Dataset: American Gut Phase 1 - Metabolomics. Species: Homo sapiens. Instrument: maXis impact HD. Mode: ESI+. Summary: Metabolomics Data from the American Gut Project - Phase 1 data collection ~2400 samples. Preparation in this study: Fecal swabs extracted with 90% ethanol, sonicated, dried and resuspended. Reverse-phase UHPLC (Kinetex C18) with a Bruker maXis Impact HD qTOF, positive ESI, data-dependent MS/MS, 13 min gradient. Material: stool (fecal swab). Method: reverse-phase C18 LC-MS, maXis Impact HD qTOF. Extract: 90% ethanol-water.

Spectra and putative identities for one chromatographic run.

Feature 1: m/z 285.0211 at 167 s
80.051 (29), 92.050 (125, C6H6N+), 108.044 (114, C6H6NO+), 110.059 (25), 156.011 (999, C6H6NO2S+), 157.015 (87), 285.021 (492, precursor)
Best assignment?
Sulfachloropyridazine, C10H9ClN4O2S, [M+H]+, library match (level 2). SMILES c1cc(S(=O)(=O)Nc2ccc(Cl)nn2)ccc1N The spectrum does not separate it from Sulfaclozine (Nc1ccc(S(=O)(=O)Nc2cncc(Cl)n2)cc1).

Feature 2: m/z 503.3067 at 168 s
87.044 (52, C4H7O2+), 89.060 (653, C4H9O2+ (*CCOCCO)), 90.064 (33), 131.070 (41, C6H11O3+), 133.086 (999), 134.090 (59), 175.096 (48, C8H15O4+), 177.112 (506, C8H17O4+ (*CCOCCOCCOCCO)), 178.116 (59), 221.139 (178, C10H21O5+ (*CCOCCOCCOCCOCCO)), 239.148 (22, C10H23O6+ (*OCCOCCOCCOCCOCCO)), 265.163 (78), 283.172 (43), 309.192 (42), 327.201 (40, C14H31O8+ (*OCCOCCOCCOCCOCCOCCOCCO)), 353.217 (28), 371.227 (30), 397.244 (20), 415.253 (32), 459.278 (70), 503.306 (839, precursor)
What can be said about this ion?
[M+H]+ of undecaethylene glycol (C22H46O12); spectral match. C(COCCOCCOCCOCCOCCOCCO)OCCOCCOCCOCCO

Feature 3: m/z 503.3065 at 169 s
87.044 (57, C4H7O2+), 89.060 (733, C4H9O2+ (*CCOCCO)), 90.063 (35), 131.071 (46, C6H11O3+), 133.086 (999), 134.090 (69), 175.096 (47, C8H15O4+), 177.112 (618, C8H17O4+ (*CCOCCOCCOCCO)), 178.116 (59), 221.138 (205, C10H21O5+ (*CCOCCOCCOCCOCCO)), 265.164 (102, C12H25O6+ (*CCOCCOCCOCCOCCOCCO)), 283.175 (42, C12H27O7+ (*OCCOCCOCCOCCOCCOCCO)), 309.191 (63), 327.201 (43, C14H31O8+ (*OCCOCCOCCOCCOCCOCCOCCO)), 353.217 (39), 371.227 (35), 397.243 (21), 415.253 (47), 459.279 (69), 503.306 (911, precursor)
Identity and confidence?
C22H46O12, seen as [M+H]+. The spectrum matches undecaethylene glycol, OCCOCCOCCOCCOCCOCCOCCOCCOCCOCCOCCO (MSI level 2). Regioisomers cannot be ruled out by MS2.

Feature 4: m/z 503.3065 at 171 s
87.044 (52, C4H7O2+), 89.060 (707, C4H9O2+ (*CCOCCO)), 90.064 (37), 131.071 (50, C6H11O3+), 133.086 (999), 134.090 (77), 175.097 (42, C8H15O4+), 177.112 (568, C8H17O4+ (*CCOCCOCCOCCO)), 178.116 (56), 221.139 (189, C10H21O5+ (*CCOCCOCCOCCOCCO)), 222.144 (21), 239.149 (21, C10H23O6+ (*OCCOCCOCCOCCOCCO)), 265.164 (83, C12H25O6+ (*CCOCCOCCOCCOCCOCCO)), 283.175 (42, C12H27O7+ (*OCCOCCOCCOCCOCCOCCO)), 309.190 (61), 327.201 (43, C14H31O8+ (*OCCOCCOCCOCCOCCOCCOCCO)), 353.216 (42), 371.227 (32), 415.253 (47), 459.279 (64), 503.307 (996, precursor)
What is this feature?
undecaethylene glycol, C22H46O12, [M+H]+, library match (level 2). SMILES OCCOCCOCCOCCOCCOCCOCCOCCOCCOCCOCCO Regioisomers cannot be ruled out by MS2.

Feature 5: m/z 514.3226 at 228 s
80.055 (151), 89.060 (505, C4H9O2+), 133.086 (635), 144.078 (163), 146.096 (117), 155.103 (95), 166.090 (140), 177.113 (333, C8H17O4+), 188.106 (129), 210.117 (125), 215.129 (999, C11H19O4+), 216.131 (165), 221.137 (102), 303.182 (94), 479.286 (203, C23H43O10+), 480.295 (106), 497.297 (184, C23H45O11+), 498.302 (84), 511.279 (179), 511.617 (142), 511.940 (112), 514.322 (230, precursor)
Best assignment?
C23H48NO11+; most likely C23H44O11 as [M+NH4]+. No structure assigned.
Chance of each structure for C23H44O11 [M+NH4]+: O=C(O)CCCCCCCC(=O)OCCOCCOCCOCCOCCOCCOCCO (in silico): 0.18 | something else: 0.82

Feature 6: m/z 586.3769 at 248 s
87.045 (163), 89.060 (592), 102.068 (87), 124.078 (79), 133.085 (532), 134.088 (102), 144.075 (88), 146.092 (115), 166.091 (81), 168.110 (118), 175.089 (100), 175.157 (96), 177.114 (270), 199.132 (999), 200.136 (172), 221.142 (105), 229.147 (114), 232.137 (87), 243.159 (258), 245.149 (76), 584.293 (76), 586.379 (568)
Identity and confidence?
Unknown.

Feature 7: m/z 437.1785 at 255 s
93.069 (15, C7H9+), 105.070 (15, C8H9+), 131.085 (17, C10H11+), 133.101 (55), 142.078 (15), 143.111 (16), 147.082 (33), 157.101 (22, C12H13+), 175.111 (115, C12H15O+), 176.115 (19), 233.906 (14), 235.134 (218, C14H19O3+), 236.135 (47), 271.201 (13), 317.139 (67, C18H21O5+), 318.141 (35), 377.100 (17), 377.158 (239, C18H26NaO7+), 378.156 (70), 381.281 (23), 399.300 (14), 437.178 (999, precursor)
Identity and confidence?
C20H30NaO9+; most likely C20H30O9 as [M+Na]+. No structure assigned.
Chance of each structure for C20H30O9 [M+Na]+: C=C(CCOC(C)=O)CC1CC(OC(C)=O)C(OC(C)=O)C(CCOC(C)=O)O1: 0.11 | CC(=O)OC(C)CC(CC(CC1CC2CC(CC(=O)O2)O1)OC(C)=O)OC(C)=O (in silico): 0.09 | CC(=O)OC(C)CC(CC(CC1CC(OC(C)=O)C=CO1)OC(C)=O)OC(C)=O (in silico): 0.05 | C=CC(CC(COC(C)=O)OC(C)=O)OC(C=C)CC(COC(C)=O)OC(C)=O: 0.04 | something else: 0.71

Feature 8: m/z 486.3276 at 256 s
89.055 (23), 133.071 (25), 133.089 (63), 143.106 (999, C8H15O2+), 144.110 (133), 164.148 (24), 177.114 (61), 220.997 (25), 221.142 (55), 222.978 (22), 275.173 (31), 308.198 (34), 336.148 (23), 355.264 (26), 391.253 (34), 430.316 (22), 469.215 (24), 469.301 (238, C22H45O10+), 470.306 (52), 471.303 (25), 484.779 (32), 486.330 (212, precursor)
Annotation?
C22H48NO10+; most likely C22H44O10 as [M+NH4]+. No structure assigned.
Chance of each structure for C22H44O10 [M+NH4]+: CCCCCC(=O)OCCOCCOCCOCCOCCOCCOCCOCCO: 0.45 | something else: 0.55

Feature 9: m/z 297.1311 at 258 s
83.010 (17, C2H4NaO2+), 93.071 (8), 95.086 (65, C7H11+), 137.099 (8), 155.112 (9), 157.078 (12), 165.092 (9, C10H13O2+), 170.077 (8), 170.096 (9), 185.060 (8), 215.123 (26), 235.213 (8), 236.141 (7), 237.078 (7), 237.111 (129, C11H18NaO4+), 238.112 (34), 250.134 (15), 251.119 (8), 276.106 (13), 279.234 (16), 295.153 (67), 297.131 (999, precursor)
Identity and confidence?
Ion formula C13H22NaO6+; adduct and structure open.
Chance of each structure for C13H22O6 [M+Na]+: 4,7-diacetyloxyheptyl acetate, CC(=O)OCCCC(CCCOC(C)=O)OC(C)=O: 0.11 | (4-acetyloxy-3-hydroxy-6-propyloxan-2-yl)methyl acetate, CCCC1CC(OC(C)=O)C(O)C(COC(C)=O)O1: 0.06 | CC(=O)OCCCCC(OC(C)=O)C(C)OC(C)=O (in silico): 0.04 | something else: 0.79

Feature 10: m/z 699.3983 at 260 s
132.082 (36), 166.090 (38), 174.091 (88), 192.104 (65), 210.113 (66), 222.111 (35), 255.136 (30), 264.123 (111), 265.125 (33), 275.173 (55), 280.118 (56, C12H20F2NO2S+), 282.134 (202), 303.170 (39), 333.183 (35), 345.182 (48), 347.195 (77), 379.222 (89), 407.217 (999, C22H32FN2O2S+), 408.222 (198), 409.228 (54), 470.268 (33), 681.385 (67)
Best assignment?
Best formula C36H52F2N8O2S as [M+H]+; not identified further.

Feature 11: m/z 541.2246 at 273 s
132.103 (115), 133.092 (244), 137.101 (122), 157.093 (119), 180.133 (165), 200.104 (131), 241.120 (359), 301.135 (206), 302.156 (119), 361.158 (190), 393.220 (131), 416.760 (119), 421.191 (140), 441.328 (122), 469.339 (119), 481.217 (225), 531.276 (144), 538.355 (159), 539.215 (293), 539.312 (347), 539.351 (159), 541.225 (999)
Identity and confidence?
No confident match or formula.

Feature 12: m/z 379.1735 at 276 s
79.052 (38), 93.069 (71, C7H9+), 94.074 (40), 119.090 (33), 121.101 (489, C9H13+), 122.107 (44), 131.087 (34, C10H11+), 135.115 (95), 159.117 (31, C12H15+), 177.128 (303, C12H17O+), 178.135 (32), 199.113 (30), 207.101 (75, C12H15O3+), 237.150 (379), 241.145 (53), 301.167 (261), 302.167 (62), 319.151 (330, C16H24NaO5+), 320.159 (86, C16H25NaO5+•), 345.253 (30), 361.286 (48), 379.173 (999, precursor)
Annotation?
C18H28NaO7+; most likely C18H28O7 as [M+Na]+. No structure assigned. Class: Carboxylic acids and derivatives.

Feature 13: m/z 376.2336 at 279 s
81.069 (112, C6H9+), 105.069 (94, C8H9+), 107.086 (125, C8H11+), 109.101 (127, C8H13+), 119.078 (87), 121.102 (860, C9H13+), 123.082 (242), 129.070 (68, C10H9+), 133.102 (87), 159.116 (75, C12H15+), 161.133 (986, C12H17+), 162.134 (199), 179.144 (728, C12H19O+), 239.165 (680, C14H23O3+), 240.157 (97), 299.187 (999, C16H27O5+), 300.182 (236), 301.165 (214, C15H25O6+), 319.159 (89), 344.260 (70), 361.282 (117), 369.168 (85)
What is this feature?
C18H34NO7+; most likely C18H30O7 as [M+NH4]+. No structure assigned.

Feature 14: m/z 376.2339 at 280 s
97.065 (64, C6H9O+), 107.087 (65), 119.090 (104), 121.101 (495, C9H13+), 125.100 (64), 135.117 (196, C10H15+), 161.132 (812, C12H17+), 177.127 (64, C12H17O+), 179.143 (589, C12H19O+), 183.104 (79), 185.142 (60), 197.150 (70), 239.165 (907, C14H23O3+), 240.167 (108), 299.186 (999, C16H27O5+), 300.190 (248), 301.158 (135), 344.257 (87), 356.127 (61), 356.278 (67), 357.259 (64), 359.207 (57, C18H31O7+)
What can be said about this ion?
C18H34NO7+; most likely C18H30O7 as [M+NH4]+. No structure assigned.

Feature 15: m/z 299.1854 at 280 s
79.052 (62), 93.070 (186, C7H9+), 105.069 (117), 121.101 (999, C9H13+), 122.099 (81), 125.097 (168), 133.102 (239), 136.125 (64), 139.113 (97), 161.133 (702, C12H17+), 162.138 (62), 179.123 (71), 179.143 (212, C12H19O+), 239.172 (193), 239.238 (64), 251.837 (62), 279.137 (67), 279.233 (113), 287.169 (76), 297.133 (74), 297.171 (81), 299.189 (81, precursor)
Best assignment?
Ion formula C16H27O5+; adduct and structure open.
Chance of each structure for C16H26O5 [M+H]+: COC1OC(OC(C)=O)C23OCCC2C(C)CCC3C1C: 0.19 | something else: 0.81

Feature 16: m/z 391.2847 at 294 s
119.086 (48, C9H11+), 121.102 (42, C9H13+), 133.100 (55), 145.101 (73, C11H13+), 147.118 (77, C11H15+), 161.133 (85, C12H17+), 199.148 (47, C15H19+), 201.164 (61, C15H21+), 213.165 (56, C16H21+), 215.180 (104, C16H23+), 309.258 (187, C23H33+), 310.263 (48), 319.242 (43, C24H31+), 327.269 (389, C23H35O+), 328.271 (83), 337.251 (201), 338.255 (51), 355.263 (747, C24H35O2+), 356.266 (139), 373.274 (999, C24H37O3+), 374.278 (215), 391.284 (281, precursor)
Best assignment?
Tentative: 12-Ketolithocholic acid (C24H38O4, [M+H]+), CC(CCC(=O)O)C1CCC2C3CCC4CC(O)CCC4(C)C3CC(=O)C12C, or a close isomer.

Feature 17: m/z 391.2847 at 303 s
145.101 (246, C11H13+), 147.117 (56, C11H15+), 149.133 (92, C11H17+), 159.117 (57, C12H15+), 185.132 (47, C14H17+), 199.148 (119, C15H19+), 201.165 (87, C15H21+), 213.164 (74, C16H21+), 215.179 (117, C16H23+), 227.180 (55, C17H23+), 245.153 (62, C16H21O2+), 309.258 (692, C23H33+), 310.261 (163), 319.243 (50, C24H31+), 327.269 (45, C23H35O+), 337.253 (196, C24H33O+), 338.255 (56), 355.263 (926, C24H35O2+), 356.267 (229), 373.274 (999, C24H37O3+), 374.278 (200), 391.284 (245, precursor)
Which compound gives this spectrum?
C24H38O4, [M+H]+: 12-Ketolithocholic acid or an isomer (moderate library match). C1CC2C(CC(=O)C3(C)C(C(C)CCC(=O)O)CCC23)C2(C)CCC(O)CC12

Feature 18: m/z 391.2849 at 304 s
133.101 (40), 145.102 (195, C11H13+), 147.118 (61), 149.133 (78, C11H17+), 159.117 (54), 199.148 (98, C15H19+), 201.165 (71, C15H21+), 213.164 (62, C16H21+), 215.180 (96, C16H23+), 227.180 (44, C17H23+), 245.153 (51), 309.258 (738, C23H33+), 310.261 (151), 319.242 (49, C24H31+), 327.268 (40, C23H35O+), 337.253 (248, C24H33O+), 338.255 (49), 355.263 (952, C24H35O2+), 356.266 (213), 373.274 (999, C24H37O3+), 374.277 (215), 391.285 (230, precursor)
What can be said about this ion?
[M+H]+ of 12-Ketolithocholic acid (C24H38O4); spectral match. CC(CCC(=O)O)C1CCC2C3CCC4CC(O)CCC4(C)C3CC(=O)C12C

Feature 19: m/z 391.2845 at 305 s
145.102 (207, C11H13+), 147.117 (63), 149.133 (87, C11H17+), 159.117 (50), 161.133 (45, C12H17+), 199.149 (92, C15H19+), 201.165 (77, C15H21+), 213.164 (77, C16H21+), 215.180 (109, C16H23+), 227.179 (48, C17H23+), 245.154 (65, C16H21O2+), 309.258 (717, C23H33+), 310.261 (165), 319.243 (54), 327.269 (55, C23H35O+), 337.254 (260, C24H33O+), 338.256 (49), 355.264 (999, C24H35O2+), 356.267 (216), 373.274 (968, C24H37O3+), 374.278 (224), 391.284 (236, precursor)
Which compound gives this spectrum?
Putatively 12-Ketolithocholic acid (C24H38O4, [M+H]+): C1(C(C)CCC(=O)O)CCC2C3CCC4CC(O)CCC4(C)C3CC(=O)C12C

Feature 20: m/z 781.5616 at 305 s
145.102 (52, C11H13+), 149.133 (36), 199.149 (33), 201.165 (24), 213.165 (30), 215.180 (50, C16H23+), 227.180 (25), 245.153 (28), 309.258 (436, C23H33+), 310.262 (95), 319.242 (30), 327.269 (24), 337.253 (128, C24H33O+), 338.254 (40), 355.264 (523, C24H35O2+), 356.268 (131), 373.274 (611, C24H37O3+), 374.277 (137), 375.280 (23), 391.285 (999, C24H39O4+), 392.288 (292), 393.291 (37)
Best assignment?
Ion formula C48H77O8+; adduct and structure open. Class: Steroids and steroid derivatives.

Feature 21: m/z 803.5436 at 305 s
309.258 (24), 310.259 (25), 355.262 (27), 356.267 (28), 373.274 (43, C24H37O3+), 374.278 (33), 391.283 (62, C22H40NaO4+), 392.288 (73), 393.289 (22), 408.311 (25), 409.314 (22), 413.266 (999, C24H38NaO4+), 414.269 (230), 415.274 (39), 431.272 (30), 803.543 (112, precursor)
What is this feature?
Ion formula C48H76NaO8+; adduct and structure open.

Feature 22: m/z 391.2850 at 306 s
145.101 (206, C11H13+), 147.117 (48, C11H15+), 149.133 (86, C11H17+), 159.118 (58, C12H15+), 161.132 (48, C12H17+), 199.149 (94, C15H19+), 201.164 (78, C15H21+), 213.163 (43), 215.180 (99, C16H23+), 227.180 (47, C17H23+), 245.154 (45, C16H21O2+), 309.258 (730, C23H33+), 310.262 (136), 319.242 (48, C24H31+), 327.268 (50, C23H35O+), 337.253 (209, C24H33O+), 338.257 (41), 355.263 (959, C24H35O2+), 356.266 (183), 373.273 (999, C24H37O3+), 374.278 (212), 391.285 (263, precursor)
What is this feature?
Putatively 12-Ketolithocholic acid (C24H38O4, [M+H]+): CC(CCC(=O)O)C1CCC2C3CCC4CC(O)CCC4(C)C3CC(=O)C12C

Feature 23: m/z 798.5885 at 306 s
145.103 (41), 199.133 (40, C11H19O3+), 309.258 (290, C23H33+), 310.264 (84), 337.258 (91, C17H37O6+), 355.263 (331, C24H35O2+), 356.267 (113), 371.257 (43), 373.274 (514, C24H37O3+), 374.278 (91), 375.279 (41), 391.286 (999, C27H37NO+•), 392.283 (189), 393.294 (71), 408.310 (421), 409.310 (101), 411.250 (47), 413.266 (926), 414.275 (103), 621.416 (43), 703.431 (38), 796.433 (62)
What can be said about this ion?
Ion formula C48H80NO8+; adduct and structure open. This ion alone may not settle the call.

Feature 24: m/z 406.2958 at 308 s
75.046 (94), 107.085 (77, C8H11+), 121.099 (79), 145.102 (137, C11H13+), 147.120 (142), 149.132 (599, C11H17+), 159.115 (71), 197.134 (88), 199.146 (74), 209.155 (153, C13H21O2+), 211.153 (80), 231.174 (76, C16H23O+), 269.176 (257, C15H25O4+), 325.251 (368), 326.253 (99), 329.194 (280), 349.202 (125), 353.247 (179, C24H33O2+), 371.259 (999, C24H35O3+), 372.266 (327, C24H36O3+•), 389.269 (553, C24H37O4+), 406.295 (74, precursor)
Which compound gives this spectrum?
C24H40NO4+; most likely C24H36O4 as [M+NH4]+. No structure assigned.
Chance of each structure for C24H36O4 [M+NH4]+: 3,12-Diketocholanic acid, CC(CCC(=O)O)C1CCC2C3CCC4CC(=O)CCC4(C)C3CC(=O)C12C: 0.40 | 3,7-Diketocholanic acid, CC(CCC(=O)O)C1CCC2C3C(=O)CC4CC(=O)CCC4(C)C3CCC12C: 0.03 | something else: 0.57

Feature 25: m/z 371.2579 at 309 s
131.084 (61), 145.102 (232, C11H13+), 147.117 (454, C11H15+), 159.116 (140, C12H15+), 161.133 (87, C12H17+), 165.129 (63), 171.119 (82), 191.142 (46), 199.151 (109), 201.162 (92), 211.149 (170, C16H19+), 212.154 (56), 213.164 (78, C16H21+), 237.166 (44), 307.243 (96, C23H31+), 325.252 (876, C23H33O+), 326.257 (151), 327.256 (49), 335.235 (150), 353.246 (248), 354.254 (72), 371.257 (999, precursor)
Which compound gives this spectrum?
Ion formula C24H35O3+; adduct and structure open. Possibly formed in the source.
